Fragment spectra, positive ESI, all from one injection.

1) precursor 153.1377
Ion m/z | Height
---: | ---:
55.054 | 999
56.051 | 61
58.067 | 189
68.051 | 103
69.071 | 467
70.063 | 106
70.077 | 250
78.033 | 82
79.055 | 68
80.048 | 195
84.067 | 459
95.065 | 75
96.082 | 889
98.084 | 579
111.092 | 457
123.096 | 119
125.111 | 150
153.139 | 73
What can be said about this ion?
Formula C9H16N2, ion [M+H]+. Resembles 1,8-Diazabicyclo[5.4.0]undec-7-ene (C1CCC2=NCCCN2CC1) but not peak for peak; possibly an isomer. Belongs to Organoheterocyclic compounds > Azepanes. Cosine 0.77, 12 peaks. Retention 5.5 min.

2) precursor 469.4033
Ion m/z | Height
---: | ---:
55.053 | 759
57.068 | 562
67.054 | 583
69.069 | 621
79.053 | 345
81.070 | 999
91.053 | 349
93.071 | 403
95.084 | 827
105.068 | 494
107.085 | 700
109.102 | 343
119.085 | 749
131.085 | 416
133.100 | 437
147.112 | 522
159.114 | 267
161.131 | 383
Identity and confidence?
Composition C32H53O2+; not identified further. Retention 4.6 min.

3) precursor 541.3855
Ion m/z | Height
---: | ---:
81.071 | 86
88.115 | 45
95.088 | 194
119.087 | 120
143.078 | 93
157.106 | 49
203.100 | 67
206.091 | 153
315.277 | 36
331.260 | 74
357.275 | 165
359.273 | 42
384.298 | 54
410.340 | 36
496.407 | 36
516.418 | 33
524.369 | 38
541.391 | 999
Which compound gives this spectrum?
Unassigned. Retention 4.3 min.

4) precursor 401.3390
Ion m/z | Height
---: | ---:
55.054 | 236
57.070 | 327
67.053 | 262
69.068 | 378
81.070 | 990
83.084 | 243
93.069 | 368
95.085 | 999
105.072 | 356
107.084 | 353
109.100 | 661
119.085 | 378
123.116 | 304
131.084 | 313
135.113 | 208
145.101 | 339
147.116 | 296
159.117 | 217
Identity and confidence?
Ion C27H45O2+, likely [M+H]+ of C27H44O2; structure open. Retention 4.5 min.
Structure candidates for C27H44O2 [M+H]+, most likely first: alfacalcidol, C=C1C(=CC=C2CCCC3(C)C2CCC3C(C)CCCC(C)C)CC(O)CC1O: 0.39; 25-Hydroxytachysterol 3, CC1=C(C=CC2=CCCC3(C)C2CCC3C(C)CCCC(C)(C)O)CC(O)CC1: 0.10; 7-Oxocholesterol, CC(C)CCCC(C)C1CCC2C3C(=O)C=C4CC(O)CCC4(C)C3CCC12C: 0.07; CC(C)CCCC(C)C1CCC2C(=CC=C3CC(=O)C(C)C(O)C3)CCCC21C: 0.05; C=C1CC(O)C(O)CC1=CC=C1CCCC2(C)C1CCC2C(C)CCCC(C)C: 0.04; none of these: 0.35

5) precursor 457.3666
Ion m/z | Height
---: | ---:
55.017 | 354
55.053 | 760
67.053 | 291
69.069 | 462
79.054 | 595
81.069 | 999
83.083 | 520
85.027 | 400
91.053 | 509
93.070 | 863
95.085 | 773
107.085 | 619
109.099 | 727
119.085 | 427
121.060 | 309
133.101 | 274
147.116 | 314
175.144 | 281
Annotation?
Composition C30H49O3+; not identified further. Retention 3.9 min.
Structure candidates for C30H48O3 [M+H]+, most likely first: secaubryenol, C=C(CO)C1CCC2C3(C)CCC(C(C)CCC=C(C)C)C3(C)CCC23CC13CCC(=O)O: 0.07; CC(C)CCCC(C)C1CCC2C3CCC4CC5(CCC4(C)C3CCC12C)CC(=O)OC5=O: 0.04; none of these: 0.89

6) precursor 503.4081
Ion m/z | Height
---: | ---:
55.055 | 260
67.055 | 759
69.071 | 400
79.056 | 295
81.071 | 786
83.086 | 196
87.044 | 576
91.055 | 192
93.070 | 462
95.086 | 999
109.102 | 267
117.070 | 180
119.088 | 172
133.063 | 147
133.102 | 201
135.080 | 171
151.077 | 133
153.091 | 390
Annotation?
Composition C32H55O4+; not identified further. This ion alone may not settle the call. Retention 4.2 min.

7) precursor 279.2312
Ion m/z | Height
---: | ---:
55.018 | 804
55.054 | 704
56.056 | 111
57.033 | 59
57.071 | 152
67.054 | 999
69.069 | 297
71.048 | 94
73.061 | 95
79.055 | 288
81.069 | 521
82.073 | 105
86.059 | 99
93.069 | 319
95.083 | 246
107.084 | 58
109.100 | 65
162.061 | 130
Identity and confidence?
Composition C18H31O2+; not identified further. Retention 4.2 min.

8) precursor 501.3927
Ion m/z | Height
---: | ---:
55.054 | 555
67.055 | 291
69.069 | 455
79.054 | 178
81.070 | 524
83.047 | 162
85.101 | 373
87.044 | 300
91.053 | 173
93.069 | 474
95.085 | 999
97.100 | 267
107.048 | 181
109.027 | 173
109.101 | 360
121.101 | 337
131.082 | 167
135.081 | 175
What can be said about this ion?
Ion formula probably C32H53O4+. Retention 4.3 min.

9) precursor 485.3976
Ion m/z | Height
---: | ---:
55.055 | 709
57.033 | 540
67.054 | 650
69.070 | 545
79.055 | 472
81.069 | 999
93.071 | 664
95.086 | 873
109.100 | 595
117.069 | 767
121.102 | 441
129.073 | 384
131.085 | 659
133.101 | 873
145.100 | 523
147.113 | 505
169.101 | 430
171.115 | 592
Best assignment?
Composition C32H53O3+; not identified further. Retention 4.2 min.

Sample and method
Study organism: Marine sponges, algae and tunicates
Study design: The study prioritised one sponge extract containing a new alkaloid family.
Method: UPLC-QTOF MS/MS, Agilent 6545
Material: marine sponge n-BuOH extract
Extract: n-BuOH partition of EtOH extract
Project: Marine Specimens Lab
